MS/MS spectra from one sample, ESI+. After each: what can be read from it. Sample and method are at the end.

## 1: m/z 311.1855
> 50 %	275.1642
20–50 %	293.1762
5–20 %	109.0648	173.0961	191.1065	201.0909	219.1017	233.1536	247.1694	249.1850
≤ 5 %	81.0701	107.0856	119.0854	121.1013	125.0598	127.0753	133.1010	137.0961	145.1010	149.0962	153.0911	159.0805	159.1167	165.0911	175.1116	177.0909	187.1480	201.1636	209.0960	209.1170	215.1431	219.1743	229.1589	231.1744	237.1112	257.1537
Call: Likely formula C17H26O5 ([M+H]+, ion C17H27O5+). Estimated probability 0.86. RT = 8.8 min.
Assigned peaks: 109.0648: C7H9O+; 149.0962: C10H13O+; 159.0805: C11H11O+; 191.1065: C12H15O2+; 233.1536: C15H21O2+; 247.1694: C16H23O2+; 249.1850: C16H25O2+; 257.1537: C17H21O2+; 275.1642: C17H23O3+

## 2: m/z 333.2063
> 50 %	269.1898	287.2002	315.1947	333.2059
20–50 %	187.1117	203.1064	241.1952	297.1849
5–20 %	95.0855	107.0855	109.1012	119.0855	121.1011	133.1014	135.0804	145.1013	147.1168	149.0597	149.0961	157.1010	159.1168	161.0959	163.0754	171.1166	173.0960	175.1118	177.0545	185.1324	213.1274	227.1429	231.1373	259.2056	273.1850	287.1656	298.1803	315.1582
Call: Likely formula C20H28O4 ([M+H]+, ion C20H29O4+). Estimated probability 0.90. RT = 8.6 min.
Assigned peaks: 95.0855: C7H11+; 107.0855: C8H11+; 109.1012: C8H13+; 119.0855: C9H11+; 121.1011: C9H13+; 133.1014: C10H13+; 135.0804: C9H11O+; 145.1013: C11H13+; 147.1168: C11H15+; 149.0597: C9H9O2+; 149.0961: C10H13O+; 157.1010: C12H13+; 159.1168: C12H15+; 161.0959: C11H13O+; 163.0754: C10H11O2+; 171.1166: C13H15+; 173.0960: C12H13O+; 175.1118: C12H15O+; 177.0545: C10H9O3+; 185.1324: C14H17+; 187.1117: C13H15O+; 203.1064: C13H15O2+; 213.1274: C15H17O+; 227.1429: C16H19O+; 231.1373: C15H19O2+; 241.1952: C18H25+; 259.2056: C18H27O+; 269.1898: C19H25O+; 273.1850: C18H25O2+; 287.2002: C19H27O2+; 297.1849: C20H25O2+; 315.1947: C20H27O3+; 333.2059: precursor

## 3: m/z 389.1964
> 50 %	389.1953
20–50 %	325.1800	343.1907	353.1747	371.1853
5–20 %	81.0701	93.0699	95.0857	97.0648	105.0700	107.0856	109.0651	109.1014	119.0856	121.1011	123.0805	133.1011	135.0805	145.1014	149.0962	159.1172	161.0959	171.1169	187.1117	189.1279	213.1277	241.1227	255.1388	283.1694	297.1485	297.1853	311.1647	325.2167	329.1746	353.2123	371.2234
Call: Composition C22H29O6+; not identified further. Estimated probability 1.00. RT = 8.3 min.
Assigned peaks: 81.0701: C6H9+; 93.0699: C7H9+; 95.0857: C7H11+; 97.0648: C6H9O+; 105.0700: C8H9+; 107.0856: C8H11+; 109.0651: C7H9O+; 109.1014: C8H13+; 119.0856: C9H11+; 121.1011: C9H13+; 123.0805: C8H11O+; 133.1011: C10H13+; 135.0805: C9H11O+; 145.1014: C11H13+; 149.0962: C10H13O+; 159.1172: C12H15+; 161.0959: C11H13O+; 171.1169: C13H15+; 187.1117: C13H15O+; 189.1279: C13H17O+; 213.1277: C15H17O+; 241.1227: C16H17O2+; 255.1388: C17H19O2+; 283.1694: C19H23O2+; 297.1485: C19H21O3+; 297.1853: C20H25O2+; 311.1647: C20H23O3+; 325.1800: C21H25O3+; 329.1746: C20H25O4+; 343.1907: C21H27O4+; 353.1747: C22H25O4+; 371.1853: C22H27O5+; 389.1953: precursor

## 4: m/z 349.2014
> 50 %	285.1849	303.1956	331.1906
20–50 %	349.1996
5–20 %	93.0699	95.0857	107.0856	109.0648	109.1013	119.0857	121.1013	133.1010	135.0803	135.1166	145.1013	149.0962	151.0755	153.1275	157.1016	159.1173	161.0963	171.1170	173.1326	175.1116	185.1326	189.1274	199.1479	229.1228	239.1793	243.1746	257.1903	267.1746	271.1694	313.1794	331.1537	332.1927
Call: Likely formula C20H28O5 ([M+H]+, ion C20H29O5+). Estimated probability 0.94. RT = 8.4 min.
Assigned peaks: 93.0699: C7H9+; 95.0857: C7H11+; 107.0856: C8H11+; 109.0648: C7H9O+; 109.1013: C8H13+; 119.0857: C9H11+; 121.1013: C9H13+; 133.1010: C10H13+; 135.0803: C9H11O+; 135.1166: C10H15+; 145.1013: C11H13+; 149.0962: C10H13O+; 151.0755: C9H11O2+; 153.1275: C10H17O+; 157.1016: C12H13+; 159.1173: C12H15+; 161.0963: C11H13O+; 171.1170: C13H15+; 173.1326: C13H17+; 175.1116: C12H15O+; 185.1326: C14H17+; 189.1274: C13H17O+; 199.1479: C15H19+; 229.1228: C15H17O2+; 239.1793: C18H23+; 243.1746: C17H23O+; 257.1903: C18H25O+; 267.1746: C19H23O+; 271.1694: C18H23O2+; 285.1849: C19H25O2+; 303.1956: C19H27O3+; 313.1794: C20H25O3+; 331.1906: C20H27O4+; 349.1996: precursor

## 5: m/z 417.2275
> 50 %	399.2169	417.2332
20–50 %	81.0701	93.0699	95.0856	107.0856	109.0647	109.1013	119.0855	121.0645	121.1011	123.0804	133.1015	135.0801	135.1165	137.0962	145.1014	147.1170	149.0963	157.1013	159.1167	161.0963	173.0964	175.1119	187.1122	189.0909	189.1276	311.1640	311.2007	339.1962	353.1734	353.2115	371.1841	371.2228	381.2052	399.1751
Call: No confident match or formula. RT = 8.8 min

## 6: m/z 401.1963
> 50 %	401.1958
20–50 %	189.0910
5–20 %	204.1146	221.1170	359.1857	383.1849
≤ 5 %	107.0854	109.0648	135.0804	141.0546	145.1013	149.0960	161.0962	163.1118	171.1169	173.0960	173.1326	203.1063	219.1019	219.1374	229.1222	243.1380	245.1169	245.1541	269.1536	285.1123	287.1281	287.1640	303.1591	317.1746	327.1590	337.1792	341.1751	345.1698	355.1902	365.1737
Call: Composition C23H29O6+; not identified further. Estimated probability 1.00. RT = 8.2 min.
Assigned peaks: 107.0854: C8H11+; 109.0648: C7H9O+; 135.0804: C9H11O+; 141.0546: C7H9O3+; 145.1013: C11H13+; 149.0960: C10H13O+; 161.0962: C11H13O+; 163.1118: C11H15O+; 171.1169: C13H15+; 173.0960: C12H13O+; 173.1326: C13H17+; 189.0910: C12H13O2+; 203.1063: C13H15O2+; 204.1146: C13H16O2+•; 219.1019: C13H15O3+; 219.1374: C14H19O2+; 221.1170: C13H17O3+; 229.1222: C15H17O2+; 243.1380: C16H19O2+; 245.1169: C15H17O3+; 245.1541: C16H21O2+; 269.1536: C18H21O2+; 285.1123: C17H17O4+; 287.1281: C17H19O4+; 287.1640: C18H23O3+; 303.1591: C18H23O4+; 317.1746: C19H25O4+; 327.1590: C20H23O4+; 337.1792: C22H25O3+; 341.1751: C21H25O4+; 345.1698: C20H25O5+; 355.1902: C22H27O4+; 359.1857: C21H27O5+; 365.1737: C23H25O4+; 383.1849: C23H27O5+; 401.1958: precursor

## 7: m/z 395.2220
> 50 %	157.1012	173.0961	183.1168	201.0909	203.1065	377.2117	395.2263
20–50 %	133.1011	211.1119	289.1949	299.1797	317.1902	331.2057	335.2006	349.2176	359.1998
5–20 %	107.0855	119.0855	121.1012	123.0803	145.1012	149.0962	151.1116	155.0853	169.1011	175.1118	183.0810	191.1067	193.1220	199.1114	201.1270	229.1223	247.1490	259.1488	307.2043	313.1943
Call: No annotation. RT = 8.6 min

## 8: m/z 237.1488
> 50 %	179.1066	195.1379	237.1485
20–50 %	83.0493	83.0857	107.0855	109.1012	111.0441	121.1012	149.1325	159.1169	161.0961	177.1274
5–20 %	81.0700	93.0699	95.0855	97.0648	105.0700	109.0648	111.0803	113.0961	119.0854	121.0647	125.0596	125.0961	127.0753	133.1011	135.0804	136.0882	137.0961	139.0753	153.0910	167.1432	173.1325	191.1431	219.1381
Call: Likely formula C14H20O3 ([M+H]+, ion C14H21O3+). Estimated probability 0.78. RT = 8.3 min.
Assigned peaks: 81.0700: C6H9+; 83.0493: C5H7O+; 83.0857: C6H11+; 93.0699: C7H9+; 95.0855: C7H11+; 97.0648: C6H9O+; 105.0700: C8H9+; 107.0855: C8H11+; 109.0648: C7H9O+; 109.1012: C8H13+; 111.0441: C6H7O2+; 111.0803: C7H11O+; 113.0961: C7H13O+; 119.0854: C9H11+; 121.0647: C8H9O+; 121.1012: C9H13+; 125.0596: C7H9O2+; 125.0961: C8H13O+; 127.0753: C7H11O2+; 133.1011: C10H13+; 135.0804: C9H11O+; 137.0961: C9H13O+; 139.0753: C8H11O2+; 149.1325: C11H17+; 153.0910: C9H13O2+; 159.1169: C12H15+; 161.0961: C11H13O+; 167.1432: C11H19O+; 173.1325: C13H17+; 177.1274: C12H17O+; 179.1066: C11H15O2+; 191.1431: C13H19O+; 195.1379: C12H19O2+; 219.1381: C14H19O2+; 237.1485: precursor

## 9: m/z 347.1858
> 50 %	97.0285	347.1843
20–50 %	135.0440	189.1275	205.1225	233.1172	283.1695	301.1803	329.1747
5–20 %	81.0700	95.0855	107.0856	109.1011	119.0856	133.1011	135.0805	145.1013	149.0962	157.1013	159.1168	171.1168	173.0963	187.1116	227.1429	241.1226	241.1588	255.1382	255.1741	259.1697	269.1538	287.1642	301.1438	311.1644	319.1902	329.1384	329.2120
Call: Composition C20H27O5+; not identified further. Estimated probability 1.00. RT = 8.4 min.
Assigned peaks: 81.0700: C6H9+; 95.0855: C7H11+; 97.0285: C5H5O2+; 107.0856: C8H11+; 109.1011: C8H13+; 119.0856: C9H11+; 133.1011: C10H13+; 135.0440: C8H7O2+; 135.0805: C9H11O+; 145.1013: C11H13+; 149.0962: C10H13O+; 157.1013: C12H13+; 159.1168: C12H15+; 171.1168: C13H15+; 173.0963: C12H13O+; 187.1116: C13H15O+; 189.1275: C13H17O+; 205.1225: C13H17O2+; 227.1429: C16H19O+; 233.1172: C14H17O3+; 241.1226: C16H17O2+; 241.1588: C17H21O+; 255.1382: C17H19O2+; 255.1741: C18H23O+; 259.1697: C17H23O2+; 269.1538: C18H21O2+; 283.1695: C19H23O2+; 287.1642: C18H23O3+; 301.1438: C18H21O4+; 301.1803: C19H25O3+; 311.1644: C20H23O3+; 319.1902: C19H27O4+; 329.1747: C20H25O4+; 347.1843: precursor

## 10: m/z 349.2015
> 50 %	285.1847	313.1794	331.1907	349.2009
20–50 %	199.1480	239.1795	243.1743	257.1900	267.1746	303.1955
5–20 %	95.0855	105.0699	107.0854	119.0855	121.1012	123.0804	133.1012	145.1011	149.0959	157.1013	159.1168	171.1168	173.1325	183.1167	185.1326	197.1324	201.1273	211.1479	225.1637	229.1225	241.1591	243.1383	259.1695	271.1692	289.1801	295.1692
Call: Composition C20H29O5+; not identified further. Estimated probability 1.00. RT = 8.3 min.
Assigned peaks: 95.0855: C7H11+; 105.0699: C8H9+; 107.0854: C8H11+; 119.0855: C9H11+; 121.1012: C9H13+; 123.0804: C8H11O+; 133.1012: C10H13+; 145.1011: C11H13+; 149.0959: C10H13O+; 157.1013: C12H13+; 159.1168: C12H15+; 171.1168: C13H15+; 173.1325: C13H17+; 183.1167: C14H15+; 185.1326: C14H17+; 197.1324: C15H17+; 199.1480: C15H19+; 201.1273: C14H17O+; 211.1479: C16H19+; 225.1637: C17H21+; 229.1225: C15H17O2+; 239.1795: C18H23+; 241.1591: C17H21O+; 243.1383: C16H19O2+; 243.1743: C17H23O+; 257.1900: C18H25O+; 259.1695: C17H23O2+; 267.1746: C19H23O+; 271.1692: C18H23O2+; 285.1847: C19H25O2+; 289.1801: C18H25O3+; 295.1692: C20H23O2+; 303.1955: C19H27O3+; 313.1794: C20H25O3+; 331.1907: C20H27O4+; 349.2009: precursor

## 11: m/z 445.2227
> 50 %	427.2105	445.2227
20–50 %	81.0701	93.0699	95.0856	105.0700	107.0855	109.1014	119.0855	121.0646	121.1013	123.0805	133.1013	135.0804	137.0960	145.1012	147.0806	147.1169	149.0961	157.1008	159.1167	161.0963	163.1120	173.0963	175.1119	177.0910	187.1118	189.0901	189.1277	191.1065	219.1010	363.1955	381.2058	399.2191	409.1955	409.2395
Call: Composition C25H33O7+; not identified further. Estimated probability 1.00. RT = 8.3 min.
Assigned peaks: 81.0701: C6H9+; 93.0699: C7H9+; 95.0856: C7H11+; 105.0700: C8H9+; 107.0855: C8H11+; 109.1014: C8H13+; 119.0855: C9H11+; 121.0646: C8H9O+; 121.1013: C9H13+; 123.0805: C8H11O+; 133.1013: C10H13+; 135.0804: C9H11O+; 137.0960: C9H13O+; 145.1012: C11H13+; 147.0806: C10H11O+; 147.1169: C11H15+; 149.0961: C10H13O+; 157.1008: C12H13+; 159.1167: C12H15+; 161.0963: C11H13O+; 163.1120: C11H15O+; 173.0963: C12H13O+; 175.1119: C12H15O+; 177.0910: C11H13O2+; 187.1118: C13H15O+; 189.0901: C12H13O2+; 189.1277: C13H17O+; 191.1065: C12H15O2+; 219.1010: C13H15O3+; 363.1955: C24H27O3+; 381.2058: C24H29O4+; 427.2105: C25H31O6+; 445.2227: precursor

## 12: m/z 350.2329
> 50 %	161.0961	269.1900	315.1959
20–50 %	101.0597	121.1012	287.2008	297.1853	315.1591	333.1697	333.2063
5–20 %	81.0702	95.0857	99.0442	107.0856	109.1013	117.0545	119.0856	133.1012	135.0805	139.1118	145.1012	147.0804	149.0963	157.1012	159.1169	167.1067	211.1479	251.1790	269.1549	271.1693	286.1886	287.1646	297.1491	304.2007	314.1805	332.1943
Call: Likely formula C20H28O4 ([M+NH4]+, ion C20H32NO4+). Estimated probability 0.93. RT = 8.4 min.
Assigned peaks: 81.0702: C6H9+; 95.0857: C7H11+; 99.0442: C5H7O2+; 101.0597: C5H9O2+; 107.0856: C8H11+; 109.1013: C8H13+; 117.0545: C5H9O3+; 119.0856: C9H11+; 121.1012: C9H13+; 133.1012: C10H13+; 135.0805: C9H11O+; 139.1118: C9H15O+; 145.1012: C11H13+; 147.0804: C10H11O+; 149.0963: C10H13O+; 157.1012: C12H13+; 159.1169: C12H15+; 161.0961: C11H13O+; 167.1067: C10H15O2+; 251.1790: C19H23+; 269.1900: C19H25O+; 271.1693: C18H23O2+; 287.1646: C18H23O3+; 287.2008: C19H27O2+; 297.1853: C20H25O2+; 315.1959: C20H27O3+; 333.2063: C20H29O4+

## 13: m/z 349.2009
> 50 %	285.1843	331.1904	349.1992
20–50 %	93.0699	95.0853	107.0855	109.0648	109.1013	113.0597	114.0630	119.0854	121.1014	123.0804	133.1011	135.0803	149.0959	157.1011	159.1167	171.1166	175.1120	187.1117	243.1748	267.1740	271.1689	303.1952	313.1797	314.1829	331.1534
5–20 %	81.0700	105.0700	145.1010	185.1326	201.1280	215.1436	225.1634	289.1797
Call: Composition C20H29O5+; not identified further. Estimated probability 1.00. RT = 8.7 min.
Assigned peaks: 81.0700: C6H9+; 93.0699: C7H9+; 95.0853: C7H11+; 105.0700: C8H9+; 107.0855: C8H11+; 109.0648: C7H9O+; 109.1013: C8H13+; 113.0597: C6H9O2+; 119.0854: C9H11+; 121.1014: C9H13+; 123.0804: C8H11O+; 133.1011: C10H13+; 135.0803: C9H11O+; 145.1010: C11H13+; 149.0959: C10H13O+; 157.1011: C12H13+; 159.1167: C12H15+; 171.1166: C13H15+; 175.1120: C12H15O+; 185.1326: C14H17+; 187.1117: C13H15O+; 201.1280: C14H17O+; 215.1436: C15H19O+; 225.1634: C17H21+; 243.1748: C17H23O+; 267.1740: C19H23O+; 271.1689: C18H23O2+; 285.1843: C19H25O2+; 289.1797: C18H25O3+; 303.1952: C19H27O3+; 313.1797: C20H25O3+; 331.1904: C20H27O4+; 349.1992: precursor

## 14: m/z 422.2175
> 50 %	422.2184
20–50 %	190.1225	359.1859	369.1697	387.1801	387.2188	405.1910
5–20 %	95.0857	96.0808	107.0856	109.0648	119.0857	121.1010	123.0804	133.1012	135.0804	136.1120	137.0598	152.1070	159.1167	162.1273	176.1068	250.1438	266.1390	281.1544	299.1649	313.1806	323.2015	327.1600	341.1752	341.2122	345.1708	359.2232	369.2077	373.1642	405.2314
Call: Composition C22H32NO7+; not identified further. Estimated probability 0.94. RT = 8.2 min.
Assigned peaks: 95.0857: C7H11+; 107.0856: C8H11+; 109.0648: C7H9O+; 119.0857: C9H11+; 121.1010: C9H13+; 123.0804: C8H11O+; 133.1012: C10H13+; 135.0804: C9H11O+; 137.0598: C8H9O2+; 152.1070: C9H14NO+; 159.1167: C12H15+; 162.1273: C11H16N+; 176.1068: C11H14NO+; 190.1225: C12H16NO+; 250.1438: C14H20NO3+; 266.1390: C14H20NO4+; 281.1544: C19H21O2+; 299.1649: C19H23O3+; 313.1806: C20H25O3+; 327.1600: C20H23O4+; 341.1752: C21H25O4+; 345.1708: C20H25O5+; 359.1859: C21H27O5+; 369.1697: C22H25O5+; 373.1642: C21H25O6+; 387.1801: C22H27O6+; 405.1910: C22H29O7+; 422.2184: precursor

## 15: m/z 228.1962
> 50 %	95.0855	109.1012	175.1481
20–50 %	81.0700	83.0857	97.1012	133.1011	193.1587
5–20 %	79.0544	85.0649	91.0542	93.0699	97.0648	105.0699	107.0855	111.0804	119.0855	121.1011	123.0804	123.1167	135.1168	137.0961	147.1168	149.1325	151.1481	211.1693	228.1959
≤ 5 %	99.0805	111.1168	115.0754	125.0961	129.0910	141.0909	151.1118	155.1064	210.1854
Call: Composition C13H26NO2+; not identified further. Likely class: Fatty Acyls. Estimated probability 1.00. RT = 8.3 min.
Assigned peaks: 79.0544: C6H7+; 81.0700: C6H9+; 83.0857: C6H11+; 85.0649: C5H9O+; 91.0542: C7H7+; 93.0699: C7H9+; 95.0855: C7H11+; 97.0648: C6H9O+; 97.1012: C7H13+; 105.0699: C8H9+; 107.0855: C8H11+; 109.1012: C8H13+; 111.0804: C7H11O+; 111.1168: C8H15+; 119.0855: C9H11+; 121.1011: C9H13+; 123.0804: C8H11O+; 123.1167: C9H15+; 133.1011: C10H13+; 135.1168: C10H15+; 147.1168: C11H15+; 149.1325: C11H17+; 151.1118: C10H15O+; 151.1481: C11H19+; 175.1481: C13H19+; 193.1587: C13H21O+; 211.1693: C13H23O2+; 228.1959: precursor

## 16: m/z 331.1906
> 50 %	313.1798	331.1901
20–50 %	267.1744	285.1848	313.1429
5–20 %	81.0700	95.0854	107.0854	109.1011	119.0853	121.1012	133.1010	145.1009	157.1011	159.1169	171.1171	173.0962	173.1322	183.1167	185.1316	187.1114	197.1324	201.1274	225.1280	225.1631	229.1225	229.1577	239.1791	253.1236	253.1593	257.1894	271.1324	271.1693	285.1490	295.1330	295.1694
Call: Composition C20H27O4+; not identified further. Estimated probability 1.00. RT = 8.6 min.
Assigned peaks: 81.0700: C6H9+; 95.0854: C7H11+; 107.0854: C8H11+; 109.1011: C8H13+; 119.0853: C9H11+; 121.1012: C9H13+; 133.1010: C10H13+; 145.1009: C11H13+; 157.1011: C12H13+; 159.1169: C12H15+; 171.1171: C13H15+; 173.0962: C12H13O+; 173.1322: C13H17+; 183.1167: C14H15+; 185.1316: C14H17+; 187.1114: C13H15O+; 197.1324: C15H17+; 201.1274: C14H17O+; 225.1280: C16H17O+; 225.1631: C17H21+; 229.1225: C15H17O2+; 229.1577: C16H21O+; 239.1791: C18H23+; 253.1593: C18H21O+; 257.1894: C18H25O+; 267.1744: C19H23O+; 271.1324: C17H19O3+; 271.1693: C18H23O2+; 285.1490: C18H21O3+; 285.1848: C19H25O2+; 295.1694: C20H23O2+; 313.1798: C20H25O3+; 331.1901: precursor

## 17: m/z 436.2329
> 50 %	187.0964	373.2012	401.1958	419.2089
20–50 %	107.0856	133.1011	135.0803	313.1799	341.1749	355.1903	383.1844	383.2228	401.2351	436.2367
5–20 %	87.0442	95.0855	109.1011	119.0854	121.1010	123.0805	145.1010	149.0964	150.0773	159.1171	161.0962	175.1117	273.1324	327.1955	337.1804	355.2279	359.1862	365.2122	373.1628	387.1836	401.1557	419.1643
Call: Likely formula C23H30O7 ([M+NH4]+, ion C23H34NO7+). Estimated probability 0.92. RT = 8.2 min.
Assigned peaks: 87.0442: C4H7O2+; 95.0855: C7H11+; 107.0856: C8H11+; 109.1011: C8H13+; 119.0854: C9H11+; 121.1010: C9H13+; 123.0805: C8H11O+; 133.1011: C10H13+; 135.0803: C9H11O+; 145.1010: C11H13+; 149.0964: C10H13O+; 159.1171: C12H15+; 161.0962: C11H13O+; 175.1117: C12H15O+; 187.0964: C9H15O4+; 273.1324: C13H21O6+; 313.1799: C20H25O3+; 327.1955: C21H27O3+; 337.1804: C22H25O3+; 341.1749: C21H25O4+; 355.1903: C22H27O4+; 359.1862: C21H27O5+; 373.2012: C22H29O5+; 383.1844: C23H27O5+; 401.1958: C23H29O6+; 436.2367: precursor

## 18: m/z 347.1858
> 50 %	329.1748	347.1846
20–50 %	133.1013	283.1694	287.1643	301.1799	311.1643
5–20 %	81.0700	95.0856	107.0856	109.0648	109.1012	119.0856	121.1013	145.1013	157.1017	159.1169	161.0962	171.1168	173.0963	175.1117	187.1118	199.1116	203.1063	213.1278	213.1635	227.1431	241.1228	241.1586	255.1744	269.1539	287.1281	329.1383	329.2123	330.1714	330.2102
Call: Composition C20H27O5+; not identified further. Estimated probability 1.00. RT = 8.3 min.
Assigned peaks: 81.0700: C6H9+; 95.0856: C7H11+; 107.0856: C8H11+; 109.0648: C7H9O+; 109.1012: C8H13+; 119.0856: C9H11+; 121.1013: C9H13+; 133.1013: C10H13+; 145.1013: C11H13+; 157.1017: C12H13+; 159.1169: C12H15+; 161.0962: C11H13O+; 171.1168: C13H15+; 173.0963: C12H13O+; 175.1117: C12H15O+; 187.1118: C13H15O+; 199.1116: C14H15O+; 203.1063: C13H15O2+; 213.1278: C15H17O+; 213.1635: C16H21+; 227.1431: C16H19O+; 241.1228: C16H17O2+; 241.1586: C17H21O+; 255.1744: C18H23O+; 269.1539: C18H21O2+; 283.1694: C19H23O2+; 287.1281: C17H19O4+; 287.1643: C18H23O3+; 301.1799: C19H25O3+; 311.1643: C20H23O3+; 329.1748: C20H25O4+; 347.1846: precursor

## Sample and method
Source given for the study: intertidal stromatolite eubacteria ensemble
Acquired on: Q Exactive
Preparation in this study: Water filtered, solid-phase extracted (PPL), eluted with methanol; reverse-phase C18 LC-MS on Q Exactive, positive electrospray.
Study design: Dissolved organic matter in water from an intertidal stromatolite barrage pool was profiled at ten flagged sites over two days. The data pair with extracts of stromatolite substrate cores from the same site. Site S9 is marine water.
Material: pool water (dissolved organic matter)
Method: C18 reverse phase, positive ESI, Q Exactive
Setting: stromatolite barrage pool
Site: S1
Project: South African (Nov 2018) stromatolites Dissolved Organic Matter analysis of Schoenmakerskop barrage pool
